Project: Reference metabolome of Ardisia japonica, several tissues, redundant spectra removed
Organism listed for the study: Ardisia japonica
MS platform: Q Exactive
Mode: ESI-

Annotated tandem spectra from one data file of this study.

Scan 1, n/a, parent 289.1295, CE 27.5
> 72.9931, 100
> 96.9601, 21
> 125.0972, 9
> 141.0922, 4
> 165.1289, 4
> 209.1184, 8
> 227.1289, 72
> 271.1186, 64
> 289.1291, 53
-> Likely formula C13H22O7 ([M-H]-, ion C13H21O7-).
Peak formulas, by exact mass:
289.1291 C13H21O7- (precursor)
271.1186 C13H19O6- (loss of H2O)
227.1289 C12H19O4- (loss of CH2O3)
209.1184 C12H17O3- (loss of CH4O4)
165.1289 C11H17O-
141.0922 C8H13O2-
125.0972 C8H13O-
72.9931 C2HO3-

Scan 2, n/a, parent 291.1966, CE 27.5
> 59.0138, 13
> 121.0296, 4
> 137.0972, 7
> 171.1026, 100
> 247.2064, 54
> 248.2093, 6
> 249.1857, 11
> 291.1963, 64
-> Likely formula C18H28O3 ([M-H]-, ion C18H27O3-).
Possible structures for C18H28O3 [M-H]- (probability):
colnelenic acid, CCC=CCC=CC=COC=CCCCCCCC(=O)O 0.45
something else 0.55
Peak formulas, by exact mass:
291.1963 C18H27O3- (precursor)
249.1857 C16H25O2- (loss of C2H2O)
247.2064 C17H27O- (loss of CO2)
171.1026 C9H15O3-
137.0972 C9H13O-
121.0296 C7H5O2-
59.0138 C2H3O2-

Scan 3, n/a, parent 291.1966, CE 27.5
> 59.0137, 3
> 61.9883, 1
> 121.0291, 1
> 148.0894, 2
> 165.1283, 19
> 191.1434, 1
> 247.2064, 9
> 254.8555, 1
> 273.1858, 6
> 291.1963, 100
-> Likely formula C18H28O3 ([M-H]-, ion C18H27O3-). Likely class: Fatty Acyls.
Possible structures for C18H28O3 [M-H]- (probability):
8-[3-oxo-2-[(E)-pent-2-enyl]cyclopenten-1-yl]octanoic acid, CCC=CCC1=C(CCCCCCCC(=O)O)CCC1=O 0.28
10-OPDA, CCC=CCC1C=CC(=O)C1CCCCCCCC(=O)O 0.12
CCCCC=CC1CCC(=O)C1CC=CCCCC(=O)O 0.04
something else 0.56
Peak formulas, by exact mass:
291.1963 C18H27O3- (precursor)
273.1858 C18H25O2- (loss of H2O)
247.2064 C17H27O- (loss of CO2)
191.1434 C13H19O-
165.1283 C11H17O-
121.0291 C7H5O2-
59.0137 C2H3O2-

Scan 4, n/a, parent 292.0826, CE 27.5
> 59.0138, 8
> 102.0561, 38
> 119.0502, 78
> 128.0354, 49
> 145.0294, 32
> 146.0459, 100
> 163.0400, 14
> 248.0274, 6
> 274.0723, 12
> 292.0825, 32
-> Ion formula C14H14NO6-; adduct and structure open. Likely class: Carboxylic acids and derivatives.
Peak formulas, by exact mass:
292.0825 C14H14NO6- (precursor)
274.0723 C14H12NO5- (loss of H2O)
163.0400 C9H7O3-
146.0459 C5H8NO4-
145.0294 C9H5O2-
128.0354 C5H6NO3-
119.0502 C8H7O-
102.0561 C4H8NO2-
59.0138 C2H3O2-

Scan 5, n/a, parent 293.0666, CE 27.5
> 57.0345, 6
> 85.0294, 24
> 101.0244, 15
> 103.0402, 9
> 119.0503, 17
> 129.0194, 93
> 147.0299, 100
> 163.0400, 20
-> Ion formula C14H13O7-; adduct and structure open. Likely class: Cinnamic acids and derivatives.
Peak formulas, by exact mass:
163.0400 C9H7O3-
147.0299 C5H7O5-
129.0194 C5H5O4-
119.0503 C8H7O-
103.0402 C4H7O3-
101.0244 C4H5O3-
85.0294 C4H5O2-
57.0345 C3H5O-

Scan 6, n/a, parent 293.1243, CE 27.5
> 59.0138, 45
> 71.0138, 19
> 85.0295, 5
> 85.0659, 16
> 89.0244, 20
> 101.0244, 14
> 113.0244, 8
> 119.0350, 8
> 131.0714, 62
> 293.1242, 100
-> Likely formula C12H22O8 ([M-H]-, ion C12H21O8-).
Peak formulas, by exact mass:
293.1242 C12H21O8- (precursor)
131.0714 C6H11O3-
119.0350 C4H7O4-
113.0244 C5H5O3-
101.0244 C4H5O3-
89.0244 C3H5O3-
85.0659 C5H9O-
85.0295 C4H5O2-
71.0138 C3H3O2-
59.0138 C2H3O2-

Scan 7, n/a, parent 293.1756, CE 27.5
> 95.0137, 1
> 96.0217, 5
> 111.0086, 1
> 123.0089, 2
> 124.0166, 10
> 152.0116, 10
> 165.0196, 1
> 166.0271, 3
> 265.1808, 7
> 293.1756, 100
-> Level 2: Embelin | C17H26O4 | [M-H]- | C1(=O)C(O)=CC(=O)C(O)=C1CCCCCCCCCCC Chain, branch and double-bond positions are not determined. Class: Organic oxygen compounds / Organooxygen compounds.
Peak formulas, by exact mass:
293.1756 C17H25O4- (precursor)
265.1808 C16H25O3- (loss of CO)
166.0271 C8H6O4-•
165.0196 C8H5O4-
152.0116 C7H4O4-•
124.0166 C6H4O3-•
111.0086 C5H3O3-
96.0217 C5H4O2-•
95.0137 C5H3O2-

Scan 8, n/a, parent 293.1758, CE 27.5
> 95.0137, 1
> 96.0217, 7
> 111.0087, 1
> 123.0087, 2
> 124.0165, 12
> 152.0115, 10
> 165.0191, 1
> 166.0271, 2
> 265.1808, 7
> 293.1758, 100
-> Neutral formula C17H26O4 ([M-H]-); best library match Embelin, SMILES OC1=C(CCCCCCCCCCC)C(=O)C(O)=CC1=O. Chain isomers are possible. Compound class: Organic oxygen compounds > Organooxygen compounds.
Peak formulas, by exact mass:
293.1758 C17H25O4- (precursor)
265.1808 C16H25O3- (loss of CO)
166.0271 C8H6O4-•
165.0191 C8H5O4-
152.0115 C7H4O4-•
124.0165 C6H4O3-•
111.0087 C5H3O3-
96.0217 C5H4O2-•
95.0137 C5H3O2-
